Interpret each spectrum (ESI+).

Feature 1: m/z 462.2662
81.0700,23 (C6H9+); 95.0855,24 (C7H11+); 107.0853,25 (C8H11+); 126.0219,100 (C2H8NO3S+); 133.1010,21 (C10H13+); 145.1013,22 (C11H13+); 147.1170,20 (C11H15+); 159.1168,29 (C12H15+); 185.1318,18 (C14H17+); 199.1483,25 (C15H19+); 208.0643,28 (C7H14NO4S+); 209.1329,36 (C16H17+); 213.1635,20 (C16H21+); 227.1435,30 (C16H19O+); 319.2419,43 (C24H31+); 337.2525,68 (C24H33O+); 338.2550,20; 462.2658,75 (C26H40NO4S+ (precursor))
Interpretation: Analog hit: (((7a,12b)-7,12-dihydroxy-24-oxocholan-24-yl)amino)ethanesulfonic acid | CC(CCC(=O)NCCS(=O)(=O)O)C1CCC2C3C(O)CC4CCCCC4(C)C3CC(O)C12C | [M+H-2H2O]+ | delta -2.0157 | -H2. Ion formula C26H40NO4S+. The link is tentative. tR 3.6 min.

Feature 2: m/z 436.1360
67.0546,29 (C5H7+); 81.0702,52 (C6H9+); 84.0810,37 (C5H10N+); 93.0701,30 (C7H9+); 95.0855,56 (C7H11+); 97.1013,39 (C7H13+); 99.0805,31 (C6H11O+); 107.0857,31 (C8H11+); 109.1012,41 (C8H13+); 119.0860,30 (C9H11+); 121.1009,39; 124.0395,93 (C6H6NO2+); 125.0960,56 (C8H13O+); 145.1011,38 (C11H13+); 189.1116,49 (C9H17O4+); 220.0967,46 (C12H14NO3+); 417.3349,28; 436.1363,100 (C22H23NNaO7+ (precursor))
Interpretation: Ion formula C22H23NNaO7+; adduct and structure open. Class: Cinnamic acids and derivatives. Another ion of the same compound would help confirm this. tR 3.6 min.

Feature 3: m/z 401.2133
67.0545,27 (C5H7+); 81.0700,35 (C6H9+); 83.0856,26 (C6H11+); 93.0699,31 (C7H9+); 97.1012,83 (C7H13+); 107.0855,62 (C8H11+); 121.1011,62; 125.0961,100 (C8H13O+); 131.0854,45 (C10H11+); 149.0961,67 (C10H13O+); 167.1067,44 (C10H15O2+); 177.0910,39 (C11H13O2+); 189.1120,92 (C9H17O4+); 195.1012,32 (C11H15O3+); 195.1380,33 (C12H19O2+); 213.1118,33 (C11H17O4+); 213.1478,25 (C12H21O3+); 401.2174,26 (C20H33O8+ (precursor))
Interpretation: Likely formula C20H32O8 ([M+H]+, ion C20H33O8+). tR 3.6 min.

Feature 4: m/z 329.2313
67.0546,13 (C5H7+); 81.0701,21 (C6H9+); 93.0699,11 (C7H9+); 95.0855,19 (C7H11+); 109.1012,15 (C8H13+); 121.1012,16; 133.1010,13 (C10H13+); 135.1167,9 (C10H15+); 147.1170,9 (C11H15+); 153.0911,12 (C9H13O2+); 167.1067,10 (C10H15O2+); 257.1899,10 (C18H25O+ loss of H8O4); 265.2160,9 (C17H29O2+ loss of CH2O2 + H2O); 275.2002,57 (C18H27O2+ loss of 3 H2O); 276.2034,11; 293.2106,100 (C18H29O3+ loss of 2 H2O); 294.2138,22; 311.2205,10 (C18H31O4+ loss of H2O)
Interpretation: Ion formula C18H33O5+; adduct and structure open. Class: Fatty Acyls. tR 3.7 min.

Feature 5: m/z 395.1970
72.0810,3; 81.0700,2; 95.0857,2; 107.0854,1; 117.0332,1 (C8H5O+); 125.0961,1; 131.0490,10 (C9H7O+); 145.0283,24 (C9H5O2+); 146.0320,2; 177.0546,100 (C10H9O3+); 178.0579,11; 202.1227,10 (C13H16NO+); 203.1263,2; 219.1493,27 (C13H19N2O+); 220.1525,4; 245.1282,2 (C14H17N2O2+); 378.2677,1; 395.1987,3 (C23H27N2O4+ (precursor))
Interpretation: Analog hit: Diferuloyl putrescine | COc1cc(C=CC(=O)NCCCCNC(=O)C=Cc2ccc(O)c(OC)c2)ccc1O | [M+H]+ | delta -46.0055 | -CH2O2. Formula C23H26N2O4, [M+H]+. The scaffold is a hypothesis. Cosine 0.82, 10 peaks. tR 3.7 min.

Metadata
Sample origin: Mus musculus
Instrument: Q Exactive
Preparation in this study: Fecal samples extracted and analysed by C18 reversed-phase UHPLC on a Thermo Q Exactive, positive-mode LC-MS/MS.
Sample metadata: strain: C57BL/6N; medium: regular chow diet; treatment: sleep disruption; latitude and longitude as deposited: 42.06 N, 87.67 W; method: C18 RP UHPLC, Q Exactive, positive mode; time: before sleep disruption; material: feces
Title: ONR MouseStudy
Repository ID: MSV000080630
